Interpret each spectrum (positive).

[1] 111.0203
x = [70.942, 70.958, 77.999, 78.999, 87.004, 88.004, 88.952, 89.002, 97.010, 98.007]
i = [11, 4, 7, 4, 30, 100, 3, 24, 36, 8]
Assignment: Not annotated. Retention 324 s.

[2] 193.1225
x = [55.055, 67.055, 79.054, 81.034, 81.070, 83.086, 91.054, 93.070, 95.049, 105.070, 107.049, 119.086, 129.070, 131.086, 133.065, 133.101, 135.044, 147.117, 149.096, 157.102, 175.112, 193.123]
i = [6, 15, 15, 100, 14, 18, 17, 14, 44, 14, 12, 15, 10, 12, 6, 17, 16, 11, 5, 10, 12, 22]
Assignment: The ion is C12H17O2+. Possibly formed in the source. Estimated probability 1.00. Retention 325 s.
Peak formulas, by exact mass: m/z 193.123 C12H17O2+ precursor; m/z 175.112 C12H15O+ (loss of H2O); m/z 157.102 C12H13+ (loss of 2 H2O); m/z 149.096 C10H13O+ (loss of C2H4O); m/z 147.117 C11H15+ (loss of CH2O2); m/z 135.044 C8H7O2+ (loss of C4H10); m/z 133.101 C10H13+ (loss of C2H4O2); m/z 133.065 C9H9O+ (loss of C3H8O); m/z 131.086 C10H11+ (loss of C2H6O2); m/z 129.070 C10H9+ (loss of C2H8O2); m/z 119.086 C9H11+ (loss of C3H6O2); m/z 107.049 C7H7O+ (loss of C5H10O); m/z 105.070 C8H9+ (loss of C4H8O2); m/z 95.049 C6H7O+ (loss of C6H10O); m/z 93.070 C7H9+; m/z 91.054 C7H7+; m/z 83.086 C6H11+; m/z 81.070 C6H9+; m/z 81.034 C5H5O+; m/z 79.054 C6H7+; m/z 67.055 C5H7+; m/z 55.055 C4H7+

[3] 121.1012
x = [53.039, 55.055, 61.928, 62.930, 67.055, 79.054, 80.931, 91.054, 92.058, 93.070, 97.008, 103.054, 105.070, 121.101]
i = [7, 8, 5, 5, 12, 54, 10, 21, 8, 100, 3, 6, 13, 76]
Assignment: The ion is C9H13+. Estimated probability 1.00. Retention 329 s.
Peak formulas, by exact mass: m/z 121.101 C9H13+ precursor; m/z 105.070 C8H9+ (loss of CH4); m/z 93.070 C7H9+ (loss of C2H4); m/z 91.054 C7H7+ (loss of C2H6); m/z 79.054 C6H7+ (loss of C3H6); m/z 67.055 C5H7+ (loss of C4H6); m/z 55.055 C4H7+ (loss of C5H6); m/z 53.039 C4H5+ (loss of C5H8)

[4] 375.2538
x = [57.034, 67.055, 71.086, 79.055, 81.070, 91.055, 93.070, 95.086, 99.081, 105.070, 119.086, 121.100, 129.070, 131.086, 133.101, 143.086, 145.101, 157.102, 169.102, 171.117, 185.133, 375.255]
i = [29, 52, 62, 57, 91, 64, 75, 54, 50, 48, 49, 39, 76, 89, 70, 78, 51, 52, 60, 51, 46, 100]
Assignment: The ion is C23H35O4+. Estimated probability 0.98. Retention 329 s.
Peak formulas, by exact mass: m/z 375.255 C23H35O4+ precursor; m/z 185.133 C14H17+; m/z 171.117 C13H15+; m/z 169.102 C13H13+; m/z 157.102 C12H13+; m/z 145.101 C11H13+; m/z 143.086 C11H11+; m/z 133.101 C10H13+; m/z 131.086 C10H11+; m/z 129.070 C10H9+; m/z 121.100 C9H13+; m/z 119.086 C9H11+; m/z 105.070 C8H9+; m/z 99.081 C6H11O+; m/z 95.086 C7H11+; m/z 93.070 C7H9+; m/z 91.055 C7H7+; m/z 81.070 C6H9+; m/z 79.055 C6H7+; m/z 71.086 C5H11+; m/z 67.055 C5H7+; m/z 57.034 C3H5O+

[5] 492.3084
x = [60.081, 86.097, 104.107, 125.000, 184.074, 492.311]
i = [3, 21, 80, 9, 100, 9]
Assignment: [M+H]+ of LPC 16:2, C24H46NO7P (rule-based lipid annotation). The chain is known only by its carbons and double bonds. Retention 330 s.
Peak formulas, by exact mass: m/z 492.311 C24H47NO7P+ precursor; m/z 184.074 C5H15NO4P+; m/z 125.000 C2H6O4P+; m/z 104.107 C5H14NO+; m/z 86.097 C5H12N+

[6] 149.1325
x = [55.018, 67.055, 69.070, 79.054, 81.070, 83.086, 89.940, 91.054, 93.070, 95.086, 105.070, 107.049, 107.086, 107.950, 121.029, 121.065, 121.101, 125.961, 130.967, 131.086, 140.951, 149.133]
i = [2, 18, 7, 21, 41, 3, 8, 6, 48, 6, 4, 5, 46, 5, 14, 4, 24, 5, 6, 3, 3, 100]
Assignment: The ion is C11H17+. Estimated probability 1.00. Retention 331 s.
Peak formulas, by exact mass: m/z 149.133 C11H17+ precursor; m/z 121.101 C9H13+ (loss of C2H4); m/z 107.086 C8H11+ (loss of C3H6); m/z 105.070 C8H9+ (loss of C3H8); m/z 95.086 C7H11+ (loss of C4H6); m/z 93.070 C7H9+ (loss of C4H8); m/z 91.054 C7H7+ (loss of C4H10); m/z 83.086 C6H11+ (loss of C5H6); m/z 81.070 C6H9+ (loss of C5H8); m/z 79.054 C6H7+ (loss of C5H10); m/z 69.070 C5H9+ (loss of C6H8); m/z 67.055 C5H7+ (loss of C6H10)

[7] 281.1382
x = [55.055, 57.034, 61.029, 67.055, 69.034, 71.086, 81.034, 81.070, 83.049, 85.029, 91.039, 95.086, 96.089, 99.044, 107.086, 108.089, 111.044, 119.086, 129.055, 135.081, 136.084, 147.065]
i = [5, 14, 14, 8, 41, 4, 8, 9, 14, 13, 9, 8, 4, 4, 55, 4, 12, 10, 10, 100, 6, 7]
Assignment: The ion is C15H21O5+. Estimated probability 1.00. Retention 333 s.
Structure candidates for C15H22O6 [M+H-H2O]+, most likely first: 27% Cc1ccc(C2OC(CO)C(O)C(C(O)CO)O2)cc1C; 9% Cc1ccc(C2OCC(O)C(C(O)C(O)CO)O2)cc1C; 7% Cc1ccc(C2OCC(O)C(C(O)C(O)CO)O2)c(C)c1; 57% none of these
Peak formulas, by exact mass: m/z 147.065 C6H11O4+; m/z 135.081 C9H11O+; m/z 129.055 C6H9O3+; m/z 119.086 C9H11+; m/z 111.044 C6H7O2+; m/z 107.086 C8H11+; m/z 95.086 C7H11+; m/z 91.039 C3H7O3+; m/z 85.029 C4H5O2+; m/z 83.049 C5H7O+; m/z 81.070 C6H9+; m/z 81.034 C5H5O+; m/z 69.034 C4H5O+; m/z 67.055 C5H7+; m/z 61.029 C2H5O2+; m/z 57.034 C3H5O+; m/z 55.055 C4H7+

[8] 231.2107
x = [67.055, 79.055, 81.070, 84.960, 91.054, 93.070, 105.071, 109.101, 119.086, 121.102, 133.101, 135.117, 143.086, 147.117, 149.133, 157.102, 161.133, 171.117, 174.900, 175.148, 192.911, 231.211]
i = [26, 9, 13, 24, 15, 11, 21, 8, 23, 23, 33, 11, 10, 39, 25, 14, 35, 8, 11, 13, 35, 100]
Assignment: The ion is C17H27+. Estimated probability 0.97. Retention 334 s.
Peak formulas, by exact mass: m/z 231.211 C17H27+ precursor; m/z 175.148 C13H19+ (loss of C4H8); m/z 161.133 C12H17+ (loss of C5H10); m/z 149.133 C11H17+ (loss of C6H10); m/z 147.117 C11H15+ (loss of C6H12); m/z 135.117 C10H15+ (loss of C7H12); m/z 133.101 C10H13+ (loss of C7H14); m/z 121.102 C9H13+; m/z 119.086 C9H11+; m/z 109.101 C8H13+; m/z 105.071 C8H9+; m/z 93.070 C7H9+; m/z 91.054 C7H7+; m/z 81.070 C6H9+; m/z 79.055 C6H7+; m/z 67.055 C5H7+

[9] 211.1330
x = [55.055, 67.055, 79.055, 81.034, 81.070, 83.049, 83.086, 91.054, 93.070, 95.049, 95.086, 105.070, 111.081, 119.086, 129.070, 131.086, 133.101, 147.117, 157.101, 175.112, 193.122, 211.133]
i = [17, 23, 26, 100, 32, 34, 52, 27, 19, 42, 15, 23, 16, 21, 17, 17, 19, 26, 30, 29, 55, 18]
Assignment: The ion is C12H19O3+. Estimated probability 1.00. Retention 336 s.
Peak formulas, by exact mass: m/z 211.133 C12H19O3+ precursor; m/z 193.122 C12H17O2+ (loss of H2O); m/z 175.112 C12H15O+ (loss of 2 H2O); m/z 157.101 C12H13+ (loss of 3 H2O); m/z 147.117 C11H15+ (loss of CH2O2 + H2O); m/z 133.101 C10H13+ (loss of C2H6O3); m/z 131.086 C10H11+ (loss of C2H8O3); m/z 129.070 C10H9+ (loss of C2H10O3); m/z 119.086 C9H11+ (loss of C3H8O3); m/z 111.081 C7H11O+; m/z 105.070 C8H9+; m/z 95.086 C7H11+; m/z 95.049 C6H7O+; m/z 93.070 C7H9+; m/z 91.054 C7H7+; m/z 83.086 C6H11+; m/z 83.049 C5H7O+; m/z 81.070 C6H9+; m/z 81.034 C5H5O+; m/z 79.055 C6H7+; m/z 67.055 C5H7+; m/z 55.055 C4H7+

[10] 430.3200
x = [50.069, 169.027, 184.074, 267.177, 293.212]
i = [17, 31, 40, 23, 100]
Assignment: No annotation. Retention 337 s.

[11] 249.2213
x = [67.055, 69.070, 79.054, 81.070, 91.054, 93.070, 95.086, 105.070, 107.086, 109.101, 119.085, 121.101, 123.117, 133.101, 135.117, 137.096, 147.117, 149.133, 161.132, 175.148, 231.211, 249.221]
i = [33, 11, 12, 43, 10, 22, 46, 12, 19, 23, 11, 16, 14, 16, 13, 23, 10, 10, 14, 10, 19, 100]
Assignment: The ion is C17H29O+. Estimated probability 1.00. Retention 337 s.
Peak formulas, by exact mass: m/z 249.221 C17H29O+ precursor; m/z 231.211 C17H27+ (loss of H2O); m/z 175.148 C13H19+ (loss of C4H10O); m/z 161.132 C12H17+ (loss of C5H12O); m/z 149.133 C11H17+; m/z 147.117 C11H15+; m/z 137.096 C9H13O+; m/z 135.117 C10H15+; m/z 133.101 C10H13+; m/z 123.117 C9H15+; m/z 121.101 C9H13+; m/z 119.085 C9H11+; m/z 109.101 C8H13+; m/z 107.086 C8H11+; m/z 105.070 C8H9+; m/z 95.086 C7H11+; m/z 93.070 C7H9+; m/z 91.054 C7H7+; m/z 81.070 C6H9+; m/z 79.054 C6H7+; m/z 69.070 C5H9+; m/z 67.055 C5H7+

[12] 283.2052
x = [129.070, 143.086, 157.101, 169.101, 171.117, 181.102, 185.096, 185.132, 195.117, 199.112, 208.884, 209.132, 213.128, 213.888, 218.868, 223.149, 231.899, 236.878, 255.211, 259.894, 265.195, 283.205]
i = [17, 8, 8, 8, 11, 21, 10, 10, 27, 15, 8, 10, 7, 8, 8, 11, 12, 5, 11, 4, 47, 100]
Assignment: The ion is C20H27O+. Estimated probability 1.00. Retention 337 s.
Peak formulas, by exact mass: m/z 283.205 C20H27O+ precursor; m/z 265.195 C20H25+ (loss of H2O); m/z 255.211 C19H27+ (loss of CO); m/z 223.149 C17H19+ (loss of C3H8O); m/z 213.128 C15H17O+ (loss of C5H10); m/z 209.132 C16H17+ (loss of C4H10O); m/z 199.112 C14H15O+ (loss of C6H12); m/z 195.117 C15H15+ (loss of C5H12O); m/z 185.132 C14H17+ (loss of C6H10O); m/z 185.096 C13H13O+ (loss of C7H14); m/z 181.102 C14H13+; m/z 171.117 C13H15+; m/z 169.101 C13H13+; m/z 157.101 C12H13+; m/z 143.086 C11H11+; m/z 129.070 C10H9+

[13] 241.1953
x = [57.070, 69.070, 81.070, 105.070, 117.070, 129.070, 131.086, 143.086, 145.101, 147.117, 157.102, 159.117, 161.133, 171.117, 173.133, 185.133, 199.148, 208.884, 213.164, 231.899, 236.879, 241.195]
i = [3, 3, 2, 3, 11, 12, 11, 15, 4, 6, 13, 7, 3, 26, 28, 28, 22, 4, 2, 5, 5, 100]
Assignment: The ion is C18H25+. Estimated probability 0.99. Retention 337 s.
Peak formulas, by exact mass: m/z 241.195 C18H25+ precursor; m/z 213.164 C16H21+ (loss of C2H4); m/z 199.148 C15H19+ (loss of C3H6); m/z 185.133 C14H17+ (loss of C4H8); m/z 173.133 C13H17+ (loss of C5H8); m/z 171.117 C13H15+ (loss of C5H10); m/z 161.133 C12H17+ (loss of C6H8); m/z 159.117 C12H15+ (loss of C6H10); m/z 157.102 C12H13+ (loss of C6H12); m/z 147.117 C11H15+ (loss of C7H10); m/z 145.101 C11H13+ (loss of C7H12); m/z 143.086 C11H11+ (loss of C7H14); m/z 131.086 C10H11+; m/z 129.070 C10H9+; m/z 117.070 C9H9+; m/z 105.070 C8H9+; m/z 81.070 C6H9+; m/z 69.070 C5H9+; m/z 57.070 C4H9+

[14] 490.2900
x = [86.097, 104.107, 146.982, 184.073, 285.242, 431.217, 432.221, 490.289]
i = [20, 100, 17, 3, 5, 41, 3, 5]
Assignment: LPC 14:0, C22H46NO7P, [M+Na]+ (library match). Retention 338 s.
Peak formulas, by exact mass: m/z 490.289 C22H46NNaO7P+ precursor; m/z 431.217 C19H37NaO7P+ (loss of C3H9N); m/z 285.242 C17H33O3+; m/z 146.982 C2H5NaO4P+; m/z 104.107 C5H14NO+; m/z 86.097 C5H12N+

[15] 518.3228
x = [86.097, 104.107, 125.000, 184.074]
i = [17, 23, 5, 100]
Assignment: Fragments are those of a lysophosphatidylcholine. Mass fits LPC 18:3, C26H48NO7P, as [M+H]+. The chain is known only by its carbons and double bonds. Retention 338 s.
Peak formulas, by exact mass: m/z 184.074 C5H15NO4P+; m/z 125.000 C2H6O4P+; m/z 104.107 C5H14NO+; m/z 86.097 C5H12N+

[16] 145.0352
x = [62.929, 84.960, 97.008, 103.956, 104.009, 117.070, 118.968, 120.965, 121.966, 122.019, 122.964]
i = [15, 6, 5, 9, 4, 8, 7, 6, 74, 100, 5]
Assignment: No annotation. Retention 340 s.

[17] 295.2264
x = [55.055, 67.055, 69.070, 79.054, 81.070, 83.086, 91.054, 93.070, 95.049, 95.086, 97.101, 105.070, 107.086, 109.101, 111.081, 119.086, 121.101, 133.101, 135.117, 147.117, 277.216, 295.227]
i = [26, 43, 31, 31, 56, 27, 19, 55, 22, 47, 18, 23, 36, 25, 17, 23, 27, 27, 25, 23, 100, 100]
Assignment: The ion is C18H31O3+. Estimated probability 1.00. Retention 341 s.
Peak formulas, by exact mass: m/z 295.227 C18H31O3+ precursor; m/z 277.216 C18H29O2+ (loss of H2O); m/z 147.117 C11H15+; m/z 135.117 C10H15+; m/z 133.101 C10H13+; m/z 121.101 C9H13+; m/z 119.086 C9H11+; m/z 111.081 C7H11O+; m/z 109.101 C8H13+; m/z 107.086 C8H11+; m/z 105.070 C8H9+; m/z 97.101 C7H13+; m/z 95.086 C7H11+; m/z 95.049 C6H7O+; m/z 93.070 C7H9+; m/z 91.054 C7H7+; m/z 83.086 C6H11+; m/z 81.070 C6H9+; m/z 79.054 C6H7+; m/z 69.070 C5H9+; m/z 67.055 C5H7+; m/z 55.055 C4H7+

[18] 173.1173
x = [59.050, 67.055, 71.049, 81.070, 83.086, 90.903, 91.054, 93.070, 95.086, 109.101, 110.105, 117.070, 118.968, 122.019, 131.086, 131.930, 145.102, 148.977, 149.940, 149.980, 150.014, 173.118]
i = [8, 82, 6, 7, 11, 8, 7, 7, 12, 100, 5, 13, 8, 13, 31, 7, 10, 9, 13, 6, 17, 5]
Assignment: Likely formula C9H16O3 ([M+H]+, ion C9H17O3+). Estimated probability 0.91. Retention 341 s.
Peak formulas, by exact mass: m/z 173.118 C9H17O3+ precursor; m/z 109.101 C8H13+ (loss of CH2O2 + H2O); m/z 95.086 C7H11+ (loss of C2H6O3); m/z 93.070 C7H9+ (loss of C2H8O3); m/z 91.054 C7H7+ (loss of C2H10O3); m/z 83.086 C6H11+ (loss of C3H6O3); m/z 81.070 C6H9+ (loss of C3H8O3); m/z 71.049 C4H7O+; m/z 67.055 C5H7+; m/z 59.050 C3H7O+

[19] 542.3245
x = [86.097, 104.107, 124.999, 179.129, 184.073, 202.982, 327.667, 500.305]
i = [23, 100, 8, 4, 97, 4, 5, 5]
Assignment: [M+H]+ of LPC 20:5, C28H48NO7P (rule-based lipid annotation). Retention 345 s.
Peak formulas, by exact mass: m/z 184.073 C5H15NO4P+; m/z 124.999 C2H6O4P+; m/z 104.107 C5H14NO+; m/z 86.097 C5H12N+

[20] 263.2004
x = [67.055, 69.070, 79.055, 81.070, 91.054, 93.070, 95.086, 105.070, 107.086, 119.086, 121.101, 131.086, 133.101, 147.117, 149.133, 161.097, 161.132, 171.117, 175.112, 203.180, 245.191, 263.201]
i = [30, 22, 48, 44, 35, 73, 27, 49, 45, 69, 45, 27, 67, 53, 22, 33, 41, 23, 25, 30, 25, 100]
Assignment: The ion is C17H27O2+. Estimated probability 1.00. Retention 346 s.
Peak formulas, by exact mass: m/z 263.201 C17H27O2+ precursor; m/z 245.191 C17H25O+ (loss of H2O); m/z 203.180 C15H23+ (loss of C2H4O2); m/z 175.112 C12H15O+ (loss of C5H12O); m/z 161.132 C12H17+; m/z 161.097 C11H13O+; m/z 149.133 C11H17+; m/z 147.117 C11H15+; m/z 133.101 C10H13+; m/z 131.086 C10H11+; m/z 121.101 C9H13+; m/z 119.086 C9H11+; m/z 107.086 C8H11+; m/z 105.070 C8H9+; m/z 95.086 C7H11+; m/z 93.070 C7H9+; m/z 91.054 C7H7+; m/z 81.070 C6H9+; m/z 79.055 C6H7+; m/z 69.070 C5H9+; m/z 67.055 C5H7+

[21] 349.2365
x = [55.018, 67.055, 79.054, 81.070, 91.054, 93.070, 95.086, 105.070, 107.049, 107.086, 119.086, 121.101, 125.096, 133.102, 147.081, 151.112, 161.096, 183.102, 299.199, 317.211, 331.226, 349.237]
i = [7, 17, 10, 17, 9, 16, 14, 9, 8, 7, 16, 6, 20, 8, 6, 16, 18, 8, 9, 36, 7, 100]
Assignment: Ion formula probably C21H33O4+. Estimated probability 0.81. Retention 347 s.
Peak formulas, by exact mass: m/z 349.237 C21H33O4+ precursor; m/z 317.211 C20H29O3+ (loss of CH4O); m/z 183.102 C10H15O3+; m/z 161.096 C11H13O+; m/z 151.112 C10H15O+; m/z 147.081 C10H11O+; m/z 133.102 C10H13+; m/z 125.096 C8H13O+; m/z 121.101 C9H13+; m/z 119.086 C9H11+; m/z 107.086 C8H11+; m/z 107.049 C7H7O+; m/z 105.070 C8H9+; m/z 95.086 C7H11+; m/z 93.070 C7H9+; m/z 91.054 C7H7+; m/z 81.070 C6H9+; m/z 79.054 C6H7+; m/z 67.055 C5H7+; m/z 55.018 C3H3O+

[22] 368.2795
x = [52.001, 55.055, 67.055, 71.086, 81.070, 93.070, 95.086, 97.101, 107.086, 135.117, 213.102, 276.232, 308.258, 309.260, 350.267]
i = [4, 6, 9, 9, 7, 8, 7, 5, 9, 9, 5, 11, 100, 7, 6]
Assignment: The ion is C21H38NO4+. Estimated probability 1.00. Retention 350 s.
Peak formulas, by exact mass: m/z 308.258 C19H34NO2+ (loss of C2H4O2); m/z 276.232 C18H30NO+ (loss of C3H8O3); m/z 135.117 C10H15+; m/z 107.086 C8H11+; m/z 97.101 C7H13+; m/z 95.086 C7H11+; m/z 93.070 C7H9+; m/z 81.070 C6H9+; m/z 71.086 C5H11+; m/z 67.055 C5H7+; m/z 55.055 C4H7+

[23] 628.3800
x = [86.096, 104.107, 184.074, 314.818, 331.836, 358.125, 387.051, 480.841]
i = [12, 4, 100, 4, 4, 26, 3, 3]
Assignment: Not annotated. Retention 352 s.

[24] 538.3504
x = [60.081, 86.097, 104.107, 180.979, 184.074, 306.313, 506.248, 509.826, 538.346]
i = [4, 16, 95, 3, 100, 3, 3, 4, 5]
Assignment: [M+H]+ of LPC 18:1;O, C26H52NO8P. Estimated probability 0.91. Retention 354 s.
Peak formulas, by exact mass: m/z 538.346 C26H53NO8P+ precursor; m/z 184.074 C5H15NO4P+; m/z 104.107 C5H14NO+; m/z 86.097 C5H12N+

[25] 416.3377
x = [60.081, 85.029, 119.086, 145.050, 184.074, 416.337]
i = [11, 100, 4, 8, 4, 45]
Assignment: CAR 16:0;O, C23H45NO5, [M+H]+; acylcarnitine by its class-specific fragments. The places of the oxygens and of any double bond are not determined. Retention 356 s.
Peak formulas, by exact mass: m/z 416.337 C23H46NO5+ precursor; m/z 145.050 C6H9O4+; m/z 85.029 C4H5O2+; m/z 60.081 C3H10N+

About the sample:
Organism: Mus musculus
Acquired on: Q Exactive
Preparation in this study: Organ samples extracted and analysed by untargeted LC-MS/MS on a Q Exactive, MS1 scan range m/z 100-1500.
Sample metadata: material: heart; sex: female
Data set: ABX 3D Mouse Plates 22-28
